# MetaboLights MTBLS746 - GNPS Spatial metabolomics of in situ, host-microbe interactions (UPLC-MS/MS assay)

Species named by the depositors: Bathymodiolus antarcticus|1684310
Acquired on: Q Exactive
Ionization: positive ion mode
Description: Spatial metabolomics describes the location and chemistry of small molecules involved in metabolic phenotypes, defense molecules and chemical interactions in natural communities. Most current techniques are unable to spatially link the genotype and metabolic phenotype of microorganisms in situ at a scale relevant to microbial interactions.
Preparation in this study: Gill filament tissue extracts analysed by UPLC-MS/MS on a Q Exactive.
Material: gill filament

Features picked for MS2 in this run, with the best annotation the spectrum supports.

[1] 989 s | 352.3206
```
57.0706 / 6 "C4H9+"
62.0608 / 100 "C2H8NO+"
71.0862 / 5 "C5H11+"
81.0705 / 10 "C6H9+"
83.0860 / 5 "C6H11+"
90.0554 / 10 "C3H8NO2+"
95.0860 / 10 "C7H11+"
97.0288 / 8 "C5H5O2+"
101.0600 / 5 "C5H9O2+"
109.1015 / 9 "C8H13+"
121.1013 / 6
123.1171 / 4 "C9H15+"
154.0497 / 5
352.3225 / 9 "precursor"
```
NAE 20:2, C22H41NO2, [M+H]+; N-acylethanolamine by its class-specific fragments.

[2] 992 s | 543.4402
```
55.0550 / 20 "C4H7+"
57.0707 / 16 "C4H9+"
67.0549 / 62 "C5H7+"
69.0705 / 63 "C5H9+"
79.0548 / 43 "C6H7+"
81.0704 / 91 "C6H9+"
83.0861 / 57 "C6H11+"
91.0546 / 22 "C7H7+"
93.0703 / 94 "C7H9+"
95.0860 / 94 "C7H11+"
97.1016 / 36 "C7H13+"
105.0701 / 17 "C8H9+"
107.0858 / 70 "C8H11+"
109.1015 / 52 "C8H13+"
119.0857 / 19 "C9H11+"
121.1014 / 100
123.1169 / 29 "C9H15+"
131.0853 / 18 "C10H11+"
133.1011 / 36 "C10H13+"
135.1169 / 71 "C10H15+"
145.1010 / 20 "C11H13+"
147.1168 / 20 "C11H15+"
149.1324 / 35 "C11H17+"
159.1168 / 17 "C12H15+"
215.1791 / 24 "C16H23+"
233.1898 / 27 "C16H25O+"
311.2574 / 58
543.4415 / 18 "precursor"
```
The ion is C35H59O4+. Likely class: Glycerolipids. Estimated probability 0.99.

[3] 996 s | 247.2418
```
57.0707 / 3
66.9475 / 4
67.0549 / 16 "C5H7+"
69.0706 / 9 "C5H9+"
71.0862 / 4 "C5H11+"
79.0548 / 10 "C6H7+"
81.0704 / 26 "C6H9+"
83.0861 / 8 "C6H11+"
93.0703 / 19 "C7H9+"
95.0859 / 30 "C7H11+"
97.1016 / 4 "C7H13+"
107.0858 / 29 "C8H11+"
109.1014 / 20 "C8H13+"
121.1013 / 87
123.1169 / 9 "C9H15+"
135.1168 / 62 "C10H15+"
137.1325 / 3
149.1324 / 29 "C11H17+"
151.1481 / 7 "C11H19+"
163.1479 / 15 "C12H19+"
165.1638 / 6 "C12H21+"
177.1637 / 8 "C13H21+"
179.1792 / 3
191.1792 / 8 "C14H23+"
205.1948 / 4 "C15H25+"
247.2418 / 100 "precursor"
```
The ion is C18H31+. Estimated probability 1.00.

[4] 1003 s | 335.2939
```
55.0550 / 10 "C4H7+"
57.0707 / 15 "C4H9+"
67.0549 / 39 "C5H7+"
69.0706 / 28 "C5H9+"
71.0862 / 11 "C5H11+"
79.0548 / 11 "C6H7+"
81.0704 / 90 "C6H9+"
83.0861 / 30 "C6H11+"
85.1017 / 10 "C6H13+"
93.0704 / 17 "C7H9+"
95.0860 / 100 "C7H11+"
97.1017 / 22 "C7H13+"
107.0858 / 17 "C8H11+"
109.1014 / 52 "C8H13+"
121.1014 / 35
123.1170 / 30 "C9H15+"
133.1013 / 14 "C10H13+"
135.1168 / 32 "C10H15+"
137.1326 / 17 "C10H17+"
145.1013 / 9 "C11H13+"
147.1168 / 10 "C11H15+"
149.1325 / 16 "C11H17+"
161.1327 / 11 "C12H17+"
163.1117 / 9 "C11H15O+"
173.1327 / 11 "C13H17+"
299.2733 / 16 "C22H35+"
317.2837 / 23 "C22H37O+"
335.2937 / 49 "precursor"
```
Level 3: related to the [M+H-2H2O]+ ion of 8-hydroxy-8-(3-octyloxiran-2-yl)octanoic acid, CCCCCCCCC1OC1C(O)CCCCCCC(=O)O, with +C4H8 (+56.0626 Da). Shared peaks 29, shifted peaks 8. Ion formula C22H39O2+. Most simply C4H8 more (longer chain), position undetermined. The link is tentative.

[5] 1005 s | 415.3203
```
57.0707 / 7 "C4H9+"
69.0705 / 8 "C5H9+"
71.0862 / 8 "C5H11+"
81.0704 / 100 "C6H9+"
83.0860 / 10 "C6H11+"
95.0859 / 11 "C7H11+"
97.1015 / 8 "C7H13+"
105.0701 / 6 "C8H9+"
107.0858 / 5 "C8H11+"
109.1014 / 6 "C8H13+"
111.1170 / 5 "C8H15+"
119.0857 / 5 "C9H11+"
145.1011 / 6 "C11H13+"
161.0960 / 5 "C11H13O+"
173.0960 / 6 "C12H13O+"
175.1116 / 5 "C12H15O+"
191.1064 / 9 "C12H15O2+"
219.2105 / 6 "C16H27+"
231.1377 / 6 "C15H19O2+"
243.1376 / 7 "C16H19O2+"
267.1739 / 6
287.2364 / 9
289.2520 / 6
351.3036 / 5
369.3146 / 7
379.2987 / 20
397.3094 / 26
415.3200 / 10 "precursor"
```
The ion is C27H43O3+. Estimated probability 1.00.

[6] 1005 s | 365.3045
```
55.0550 / 14 "C4H7+"
57.0343 / 22 "C3H5O+"
57.0706 / 14 "C4H9+"
67.0549 / 36 "C5H7+"
69.0705 / 47 "C5H9+"
81.0704 / 69 "C6H9+"
83.0861 / 46 "C6H11+"
93.0703 / 16 "C7H9+"
95.0860 / 100 "C7H11+"
97.1016 / 39 "C7H13+"
107.0858 / 17 "C8H11+"
109.1015 / 57 "C8H13+"
111.1171 / 17 "C8H15+"
119.0857 / 12 "C9H11+"
121.1013 / 27
123.1170 / 30 "C9H15+"
129.0547 / 18 "C6H9O3+"
133.1011 / 16 "C10H13+"
135.1168 / 20 "C10H15+"
137.1324 / 14 "C10H17+"
147.1166 / 11 "C11H15+"
157.1011 / 43 "C12H13+"
159.1167 / 44 "C12H15+"
161.1324 / 15 "C12H17+"
175.1480 / 12 "C13H19+"
273.2573 / 19
291.2678 / 27
365.3029 / 49 "precursor"
```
The ion is C23H41O3+. Likely class: Glycerolipids. Estimated probability 0.99.

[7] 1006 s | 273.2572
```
57.0707 / 6 "C4H9+"
67.0549 / 7 "C5H7+"
69.0706 / 3 "C5H9+"
71.0862 / 4 "C5H11+"
79.0548 / 4 "C6H7+"
81.0704 / 11 "C6H9+"
83.0861 / 5 "C6H11+"
91.0547 / 5 "C7H7+"
93.0703 / 8 "C7H9+"
95.0860 / 16 "C7H11+"
97.1016 / 4 "C7H13+"
105.0702 / 7 "C8H9+"
107.0858 / 9 "C8H11+"
109.1014 / 11 "C8H13+"
119.0857 / 11 "C9H11+"
121.1013 / 25
123.1170 / 5 "C9H15+"
133.1012 / 22 "C10H13+"
135.1168 / 12 "C10H15+"
147.1167 / 18 "C11H15+"
149.1324 / 5 "C11H17+"
161.1324 / 34 "C12H17+"
163.1479 / 3 "C12H19+"
175.1481 / 25 "C13H19+"
177.1636 / 8 "C13H21+"
189.1637 / 9 "C14H21+"
191.1793 / 14 "C14H23+"
273.2573 / 100 "precursor"
```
The ion is C20H33+. Estimated probability 1.00. May be an in-source fragment of 6.

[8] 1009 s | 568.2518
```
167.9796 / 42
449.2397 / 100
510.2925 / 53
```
Not annotated.

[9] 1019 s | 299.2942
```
55.0551 / 19 "C4H7+"
57.0344 / 24 "C3H5O+"
57.0707 / 100 "C4H9+"
59.0499 / 47 "C3H7O+"
67.0549 / 5 "C5H7+"
69.0706 / 41 "C5H9+"
71.0862 / 93 "C5H11+"
75.0447 / 73 "C3H7O2+"
77.0603 / 4 "C3H9O2+"
81.0705 / 10 "C6H9+"
83.0861 / 41 "C6H11+"
85.1017 / 55 "C6H13+"
95.0859 / 18 "C7H11+"
97.1016 / 39 "C7H13+"
99.1171 / 4 "C7H15+"
101.0601 / 9 "C5H9O2+"
109.1016 / 10 "C8H13+"
111.0443 / 4
111.1171 / 18 "C8H15+"
113.0964 / 3
123.1169 / 4 "C9H15+"
145.1013 / 4
```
C19H39O2+; most likely C19H38O2 as [M+H]+. No structure assigned. Likely class: Fatty Acyls. Estimated probability 0.91.

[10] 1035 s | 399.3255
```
57.0706 / 11 "C4H9+"
69.0705 / 8 "C5H9+"
71.0861 / 15 "C5H11+"
81.0704 / 11 "C6H9+"
83.0861 / 10 "C6H11+"
85.1017 / 6 "C6H13+"
95.0860 / 23 "C7H11+"
97.1016 / 10 "C7H13+"
107.0858 / 7 "C8H11+"
109.1014 / 17 "C8H13+"
111.1172 / 8 "C8H15+"
123.1170 / 8 "C9H15+"
129.0547 / 8
145.1011 / 10 "C11H13+"
147.1167 / 9 "C11H15+"
159.1168 / 8 "C12H15+"
173.0960 / 17 "C12H13O+"
175.1116 / 7 "C12H15O+"
191.1065 / 39 "C12H15O2+"
205.1221 / 10 "C13H17O2+"
241.1948 / 7 "C18H25+"
245.1535 / 7 "C16H21O2+"
269.1895 / 8
341.2832 / 6
353.3198 / 22
363.3041 / 7
381.3150 / 20 "C27H41O+"
399.3252 / 100 "precursor"
```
The ion is C27H43O2+. Estimated probability 0.99.
Ranked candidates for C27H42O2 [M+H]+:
CC(C)CCCC(C)C1CCC2C3=C(CCC21C)C1(C)CCC(=O)C2OC21CC3 (7%)
7-Oxo-cholestenone, CC(C)CCCC(C)C1CCC2C3C(=O)C=C4CC(=O)CCC4(C)C3CCC12C (3%)
CC(C)CCCC(C)C1CCC2C3=CC(=O)C4CC(=O)CCC4(C)C3CCC21C (in silico) (3%)
not listed (87%)

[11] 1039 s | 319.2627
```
67.0549 / 20 "C5H7+"
69.0705 / 13 "C5H9+"
81.0704 / 33 "C6H9+"
83.0860 / 13 "C6H11+"
93.0703 / 23 "C7H9+"
95.0860 / 31 "C7H11+"
107.0858 / 22 "C8H11+"
109.1015 / 17 "C8H13+"
119.0857 / 16 "C9H11+"
121.1013 / 45
133.1012 / 17 "C10H13+"
135.1167 / 21 "C10H15+"
147.1167 / 19 "C11H15+"
149.0961 / 11 "C10H13O+"
161.1323 / 14 "C12H17+"
171.1167 / 10 "C13H15+"
177.1638 / 14 "C13H21+"
189.1273 / 11 "C13H17O+"
191.1793 / 15 "C14H23+"
193.1222 / 18 "C12H17O2+"
205.1950 / 11 "C15H25+"
207.1378 / 22 "C13H19O2+"
221.1534 / 34 "C14H21O2+"
235.1690 / 19 "C15H23O2+"
259.2418 / 15 "C19H31+"
283.2418 / 12 "C21H31+"
301.2521 / 15
319.2626 / 100 "precursor"
```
The ion is C21H35O2+. Estimated probability 1.00.

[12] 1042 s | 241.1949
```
57.0707 / 2 "C4H9+"
67.0549 / 2 "C5H7+"
69.0705 / 3 "C5H9+"
81.0704 / 3 "C6H9+"
83.0860 / 2 "C6H11+"
93.0704 / 2 "C7H9+"
95.0859 / 3 "C7H11+"
97.1016 / 2 "C7H13+"
107.0857 / 2 "C8H11+"
109.1015 / 2 "C8H13+"
117.0701 / 4 "C9H9+"
119.0857 / 2 "C9H11+"
121.1014 / 4
129.0699 / 3 "C10H9+"
131.0855 / 8 "C10H11+"
133.1010 / 2 "C10H13+"
139.1116 / 3
143.0855 / 5 "C11H11+"
145.1010 / 5 "C11H13+"
147.1166 / 4 "C11H15+"
157.1011 / 16 "C12H13+"
159.1167 / 6 "C12H15+"
171.1167 / 15 "C13H15+"
173.1324 / 12 "C13H17+"
185.1323 / 15 "C14H17+"
199.1479 / 14 "C15H19+"
213.1635 / 4 "C16H21+"
241.1948 / 100 "precursor"
```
The ion is C18H25+. Estimated probability 0.99.

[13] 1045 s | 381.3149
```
57.0706 / 17 "C4H9+"
67.0549 / 6 "C5H7+"
69.0705 / 23 "C5H9+"
71.0861 / 6 "C5H11+"
81.0704 / 31 "C6H9+"
83.0860 / 22 "C6H11+"
85.1017 / 6 "C6H13+"
95.0860 / 39 "C7H11+"
97.1017 / 20 "C7H13+"
99.0809 / 22 "C6H11O+"
109.1015 / 24 "C8H13+"
111.1171 / 12 "C8H15+"
121.1015 / 11
123.1169 / 15 "C9H15+"
135.1168 / 10 "C10H15+"
159.1166 / 11 "C12H15+"
173.0960 / 75 "C12H13O+"
175.1117 / 6 "C12H15O+"
209.1323 / 6 "C16H17+"
213.1641 / 6 "C16H21+"
215.1431 / 16 "C15H19O+"
227.1429 / 17 "C16H19O+"
241.1586 / 13 "C17H21O+"
251.1790 / 15
269.1897 / 12 "C19H25O+"
353.3198 / 6
363.3041 / 39
381.3148 / 100 "precursor"
```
The ion is C27H41O+. Estimated probability 0.96.
Ranked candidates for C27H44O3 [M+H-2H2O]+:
CC(C)CCCC(C)C1CCC2C3CC(=O)C4=CC(O)C(O)CC4(C)C3CCC12C (7%)
5alpha,8alpha-epidioxycholest-6-en-3beta-ol, CC(C)CCCC(C)C1CCC2C1(C)CCC1C23C=CC2(CC(O)CCC12C)OO3 (4%)
DHCEO, CC(C)CCCC(C)C1CCC2C3=CC(=O)C4(O)CC(O)CCC4(C)C3CCC21C (3%)
not listed (86%)

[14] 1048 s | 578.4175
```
66.9348 / 6
66.9368 / 11
86.0968 / 7 "C5H12N+"
96.9219 / 3
104.1073 / 55 "C5H14NO+"
184.0732 / 100 "C5H15NO4P+"
560.4062 / 4
```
Fragments are those of a lysophosphatidylcholine. Mass fits LPC 22:1, C30H60NO7P, as [M+H]+.

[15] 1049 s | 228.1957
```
55.0550 / 12 "C4H7+"
67.0550 / 26 "C5H7+"
69.0706 / 20 "C5H9+"
71.0497 / 9 "C4H7O+"
81.0704 / 39 "C6H9+"
83.0860 / 51 "C6H11+"
85.0653 / 8 "C5H9O+"
93.0703 / 13 "C7H9+"
95.0859 / 100 "C7H11+"
97.0651 / 11 "C6H9O+"
97.1015 / 36 "C7H13+"
105.0701 / 7 "C8H9+"
107.0857 / 8 "C8H11+"
109.1014 / 85 "C8H13+"
111.0806 / 15 "C7H11O+"
119.0856 / 14 "C9H11+"
121.1012 / 7
123.1169 / 11 "C9H15+"
133.1012 / 20 "C10H13+"
135.1167 / 8 "C10H15+"
137.0959 / 12
147.1167 / 14 "C11H15+"
149.1326 / 8 "C11H17+"
151.1481 / 15 "C11H19+"
175.1481 / 72 "C13H19+"
193.1586 / 28 "C13H21O+"
210.1851 / 11 "C13H24NO+"
211.1692 / 8 "C13H23O2+"
```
The ion is C13H26NO2+. Likely class: Fatty Acyls. Estimated probability 1.00.

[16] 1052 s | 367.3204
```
55.0550 / 21 "C4H7+"
57.0343 / 28 "C3H5O+"
57.0707 / 53 "C4H9+"
67.0550 / 36 "C5H7+"
69.0706 / 87 "C5H9+"
71.0862 / 40 "C5H11+"
81.0704 / 89 "C6H9+"
83.0861 / 94 "C6H11+"
85.1017 / 23 "C6H13+"
93.0703 / 21 "C7H9+"
95.0859 / 100 "C7H11+"
97.1016 / 83 "C7H13+"
107.0858 / 32 "C8H11+"
109.1014 / 64 "C8H13+"
111.1171 / 37 "C8H15+"
121.1013 / 46
123.1169 / 34 "C9H15+"
133.1012 / 26 "C10H13+"
135.1168 / 44 "C10H15+"
145.1011 / 43 "C11H13+"
147.1167 / 30 "C11H15+"
149.1324 / 28 "C11H17+"
159.1168 / 65 "C12H15+"
161.1324 / 19 "C12H17+"
173.1324 / 25 "C13H17+"
213.1636 / 18
293.2833 / 20
367.3184 / 57 "precursor"
```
The ion is best explained as C23H43O3+.

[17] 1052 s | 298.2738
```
55.0550 / 12 "C4H7+"
57.0706 / 34 "C4H9+"
67.0548 / 31 "C5H7+"
69.0705 / 81 "C5H9+"
81.0704 / 75 "C6H9+"
83.0861 / 64 "C6H11+"
93.0704 / 11 "C7H9+"
95.0860 / 100 "C7H11+"
97.1016 / 55 "C7H13+"
105.0702 / 13 "C8H9+"
107.0858 / 25 "C8H11+"
109.1015 / 68 "C8H13+"
111.0807 / 11 "C7H11O+"
111.1171 / 30 "C8H15+"
119.0856 / 37 "C9H11+"
121.1014 / 43
123.1169 / 32 "C9H15+"
133.1012 / 46 "C10H13+"
135.1169 / 46 "C10H15+"
137.0961 / 22 "C9H13O+"
137.1326 / 40 "C10H17+"
139.1118 / 23 "C9H15O+"
147.1167 / 43 "C11H15+"
151.1481 / 33 "C11H19+"
161.1325 / 37 "C12H17+"
175.1481 / 26
217.1950 / 95 "C16H25+"
235.2052 / 42
```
The ion is C18H36NO2+. Estimated probability 1.00.

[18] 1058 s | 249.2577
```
55.0551 / 8 "C4H7+"
57.0707 / 6 "C4H9+"
59.0499 / 4
67.0549 / 35 "C5H7+"
69.0706 / 18 "C5H9+"
80.9485 / 5
81.0705 / 56 "C6H9+"
83.0861 / 21 "C6H11+"
95.0860 / 100 "C7H11+"
97.1017 / 23 "C7H13+"
109.1016 / 46 "C8H13+"
111.1172 / 6 "C8H15+"
123.1170 / 15 "C9H15+"
137.1326 / 6 "C10H17+"
161.0961 / 8
193.1224 / 8
249.2578 / 4 "precursor"
```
The ion is C18H33+. Estimated probability 1.00.

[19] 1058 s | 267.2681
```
55.0550 / 11 "C4H7+"
57.0707 / 82 "C4H9+"
67.0549 / 36 "C5H7+"
67.0646 / 6
69.0705 / 31 "C5H9+"
71.0862 / 71 "C5H11+"
81.0704 / 65 "C6H9+"
83.0861 / 43 "C6H11+"
85.0653 / 9 "C5H9O+"
85.1017 / 43 "C6H13+"
95.0860 / 100 "C7H11+"
97.1016 / 38 "C7H13+"
98.9846 / 13
99.0809 / 8 "C6H11O+"
109.1015 / 50 "C8H13+"
111.1171 / 15 "C8H15+"
123.1170 / 19 "C9H15+"
137.1325 / 7 "C10H17+"
267.2682 / 6 "precursor"
```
The ion is C18H35O+. Likely class: Fatty Acyls. Estimated probability 1.00.

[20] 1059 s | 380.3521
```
57.0706 / 3
62.0608 / 100 "C2H8NO+"
67.0549 / 3
69.0706 / 6 "C5H9+"
80.9483 / 7
81.0705 / 7 "C6H9+"
83.0861 / 6 "C6H11+"
95.0860 / 8 "C7H11+"
97.1015 / 3
109.1015 / 5 "C8H13+"
121.1012 / 4
135.1168 / 3
352.3075 / 11
362.2918 / 4
362.3407 / 5
380.3517 / 5 "precursor"
```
[M+H]+ of NAE 22:2, C24H45NO2 (rule-based lipid annotation).

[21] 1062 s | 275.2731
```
57.0707 / 5 "C4H9+"
67.0550 / 22 "C5H7+"
69.0706 / 9 "C5H9+"
71.0862 / 4
79.0548 / 11 "C6H7+"
81.0704 / 33 "C6H9+"
83.0861 / 11 "C6H11+"
85.1017 / 3
93.0703 / 20 "C7H9+"
95.0859 / 35 "C7H11+"
97.1016 / 10 "C7H13+"
107.0858 / 30 "C8H11+"
109.1014 / 24 "C8H13+"
111.1171 / 3
121.1013 / 100
123.1169 / 13 "C9H15+"
135.1168 / 74 "C10H15+"
137.1325 / 5 "C10H17+"
149.1324 / 34 "C11H17+"
163.1480 / 15 "C12H19+"
177.1637 / 9 "C13H21+"
179.1792 / 4
191.1793 / 5 "C14H23+"
193.1949 / 5 "C14H25+"
205.1949 / 4 "C15H25+"
219.2105 / 5 "C16H27+"
275.2729 / 96 "precursor"
```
The ion is C20H35+. Estimated probability 1.00.

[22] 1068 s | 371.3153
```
57.0707 / 19 "C4H9+"
71.0862 / 28 "C5H11+"
73.0474 / 13
91.0578 / 27
95.0859 / 4
96.9222 / 3
101.0600 / 36 "C5H9O2+"
111.0443 / 46 "C6H7O2+"
129.0547 / 100 "C6H9O3+"
147.0651 / 47 "C6H11O4+"
268.2629 / 10
285.0093 / 24
355.0692 / 4
```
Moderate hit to Di(2-ethylhexyl) adipate, CCCCC(CC)COC(=O)CCCCC(=O)OCC(CC)CCCC; C22H42O4 as [M+H]+. The formula is firmer than the structure. (Lipids and lipid-like molecules / Fatty Acyls)
